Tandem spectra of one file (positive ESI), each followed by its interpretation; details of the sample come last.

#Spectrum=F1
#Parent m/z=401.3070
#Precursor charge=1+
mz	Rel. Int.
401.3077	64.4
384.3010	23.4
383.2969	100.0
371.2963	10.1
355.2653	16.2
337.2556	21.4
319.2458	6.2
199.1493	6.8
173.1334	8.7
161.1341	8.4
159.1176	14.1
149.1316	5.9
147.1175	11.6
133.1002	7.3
Ion formula C26H41O3+; adduct and structure open. Elutes at 396 s.
Peaks:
133.1002: C10H13+
147.1175: C11H15+
149.1316: C11H17+
159.1176: C12H15+
173.1334: C13H17+
199.1493: C15H19+
355.2653: C24H35O2+
371.2963: C25H39O2+
383.2969: C26H39O2+
401.3077: precursor

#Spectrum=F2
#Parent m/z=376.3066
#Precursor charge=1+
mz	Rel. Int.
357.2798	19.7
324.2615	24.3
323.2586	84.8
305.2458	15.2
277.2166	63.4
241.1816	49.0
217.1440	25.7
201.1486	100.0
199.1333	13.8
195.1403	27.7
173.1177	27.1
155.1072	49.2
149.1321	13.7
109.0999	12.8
Likely formula C20H38O5 ([M+NH4]+, ion C20H42NO5+). Elutes at 379 s.
Peaks:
149.1321: C11H17+
155.1072: C9H15O2+
173.1177: C9H17O3+
199.1333: C11H19O3+
201.1486: C11H21O3+
217.1440: C11H21O4+
277.2166: C18H29O2+
305.2458: C20H33O2+
323.2586: C20H35O3+

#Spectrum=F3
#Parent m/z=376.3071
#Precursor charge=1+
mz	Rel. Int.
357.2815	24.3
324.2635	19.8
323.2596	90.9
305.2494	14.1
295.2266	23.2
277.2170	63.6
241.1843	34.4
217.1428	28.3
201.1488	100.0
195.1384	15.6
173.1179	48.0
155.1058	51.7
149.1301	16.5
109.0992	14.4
Likely formula C20H38O5 ([M+NH4]+, ion C20H42NO5+). Elutes at 380 s.
Peaks:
155.1058: C9H15O2+
173.1179: C9H17O3+
195.1384: C12H19O2+
201.1488: C11H21O3+
217.1428: C11H21O4+
277.2170: C18H29O2+
295.2266: C18H31O3+
305.2494: C20H33O2+
323.2596: C20H35O3+

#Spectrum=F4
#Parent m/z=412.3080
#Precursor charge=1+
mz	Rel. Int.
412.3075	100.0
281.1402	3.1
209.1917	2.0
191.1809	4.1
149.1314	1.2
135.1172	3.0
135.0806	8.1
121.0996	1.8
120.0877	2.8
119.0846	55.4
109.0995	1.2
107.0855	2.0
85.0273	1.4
Ion formula C23H42NO5+; adduct and structure open. Elutes at 391 s.
Peaks:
119.0846: C9H11+
135.0806: C9H11O+
135.1172: C10H15+
412.3075: precursor

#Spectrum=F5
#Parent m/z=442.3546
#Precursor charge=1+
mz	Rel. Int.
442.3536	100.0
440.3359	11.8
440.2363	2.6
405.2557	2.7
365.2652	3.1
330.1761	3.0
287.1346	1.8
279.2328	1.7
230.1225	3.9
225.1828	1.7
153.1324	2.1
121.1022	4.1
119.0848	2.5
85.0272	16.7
acylcarnitine; CAR 18:1;O; C25H47NO5; [M+H]+. Elutes at 372 s.
Peaks:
119.0848: C9H11+
121.1022: C9H13+
279.2328: C18H31O2+
442.3536: precursor

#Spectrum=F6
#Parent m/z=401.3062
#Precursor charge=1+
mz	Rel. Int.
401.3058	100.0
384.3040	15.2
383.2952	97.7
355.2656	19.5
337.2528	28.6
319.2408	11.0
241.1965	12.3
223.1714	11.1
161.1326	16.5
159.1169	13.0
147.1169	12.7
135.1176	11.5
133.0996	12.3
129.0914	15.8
Ion formula C26H41O3+; adduct and structure open. Elutes at 392 s.
Peaks:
129.0914: C7H13O2+
135.1176: C10H15+
147.1169: C11H15+
159.1169: C12H15+
161.1326: C12H17+
241.1965: C18H25+
319.2408: C24H31+
337.2528: C24H33O+
355.2656: C24H35O2+
383.2952: C26H39O2+
384.3040: C26H40O2+•
401.3058: precursor

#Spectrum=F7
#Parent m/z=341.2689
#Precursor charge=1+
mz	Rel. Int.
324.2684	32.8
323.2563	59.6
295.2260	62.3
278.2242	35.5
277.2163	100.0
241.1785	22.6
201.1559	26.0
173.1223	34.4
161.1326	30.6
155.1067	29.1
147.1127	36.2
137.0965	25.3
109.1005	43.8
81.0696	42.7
Ion formula C20H37O4+; adduct and structure open. Elutes at 383 s.
Peaks:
81.0696: C6H9+
109.1005: C8H13+
137.0965: C9H13O+
155.1067: C9H15O2+
161.1326: C12H17+
241.1785: C14H25O3+
277.2163: C18H29O2+
278.2242: C18H30O2+•
295.2260: C18H31O3+
323.2563: C20H35O3+

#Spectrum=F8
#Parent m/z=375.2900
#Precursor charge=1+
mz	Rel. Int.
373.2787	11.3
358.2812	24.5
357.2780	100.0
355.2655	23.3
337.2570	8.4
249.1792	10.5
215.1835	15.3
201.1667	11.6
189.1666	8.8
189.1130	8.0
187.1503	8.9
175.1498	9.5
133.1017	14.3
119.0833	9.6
Ion formula C24H39O3+; adduct and structure open. Class: Steroids and steroid derivatives. Elutes at 370 s.
Peaks:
133.1017: C10H13+
357.2780: C24H37O2+

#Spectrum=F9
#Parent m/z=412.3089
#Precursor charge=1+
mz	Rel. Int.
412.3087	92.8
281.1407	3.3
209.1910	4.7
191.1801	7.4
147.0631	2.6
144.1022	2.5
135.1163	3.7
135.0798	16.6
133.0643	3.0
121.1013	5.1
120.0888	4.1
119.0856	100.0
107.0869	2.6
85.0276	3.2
Ion formula C23H42NO5+; adduct and structure open. Elutes at 391 s.
Peaks:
119.0856: C9H11+
121.1013: C9H13+
135.0798: C9H11O+
191.1801: C14H23+
209.1910: C14H25O+
412.3087: precursor

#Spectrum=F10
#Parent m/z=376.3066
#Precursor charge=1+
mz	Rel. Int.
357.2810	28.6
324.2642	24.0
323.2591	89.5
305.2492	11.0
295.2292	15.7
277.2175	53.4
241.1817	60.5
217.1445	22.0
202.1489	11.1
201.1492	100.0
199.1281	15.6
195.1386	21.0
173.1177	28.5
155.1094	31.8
Likely formula C20H38O5 ([M+NH4]+, ion C20H42NO5+). Elutes at 382 s.
Peaks:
173.1177: C9H17O3+
195.1386: C12H19O2+
201.1492: C11H21O3+
217.1445: C11H21O4+
277.2175: C18H29O2+
305.2492: C20H33O2+
323.2591: C20H35O3+

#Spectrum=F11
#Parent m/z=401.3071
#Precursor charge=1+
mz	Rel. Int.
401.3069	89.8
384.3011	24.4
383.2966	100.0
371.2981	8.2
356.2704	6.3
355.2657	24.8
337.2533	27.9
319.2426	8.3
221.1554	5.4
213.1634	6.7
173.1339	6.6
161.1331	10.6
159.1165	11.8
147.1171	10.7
Ion formula C26H41O3+; adduct and structure open. Elutes at 395 s.
Peaks:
147.1171: C11H15+
159.1165: C12H15+
161.1331: C12H17+
213.1634: C16H21+
319.2426: C24H31+
337.2533: C24H33O+
355.2657: C24H35O2+
383.2966: C26H39O2+
401.3069: precursor

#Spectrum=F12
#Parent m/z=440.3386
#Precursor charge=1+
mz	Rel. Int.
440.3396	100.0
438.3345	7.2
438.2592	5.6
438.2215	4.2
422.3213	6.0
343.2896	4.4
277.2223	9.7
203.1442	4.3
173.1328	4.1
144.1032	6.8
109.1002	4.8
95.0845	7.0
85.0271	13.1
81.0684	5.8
CAR 18:2;O, C25H45NO5, [M+H]+; acylcarnitine by its class-specific fragments. Only the carbons, unsaturation and extra oxygens of the chain are known. Elutes at 370 s.
Peaks:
95.0845: C7H11+
109.1002: C8H13+
173.1328: C13H17+
203.1442: C14H19O+

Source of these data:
Organism or sample type: Mus musculus
Mass spectrometer: maXis
Preparation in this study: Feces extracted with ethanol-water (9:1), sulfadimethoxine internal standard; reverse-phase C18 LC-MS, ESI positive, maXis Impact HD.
Sample metadata: antibiotics: none; genotype: Iga knockout; treatment: high-fat diet; time: 11 months; strain: C57Bl/6; health: obese no IgA; material: feces; extract: ethanol-water (9:1); method: reverse phase C18, ESI positive, maXis Impact HD
Data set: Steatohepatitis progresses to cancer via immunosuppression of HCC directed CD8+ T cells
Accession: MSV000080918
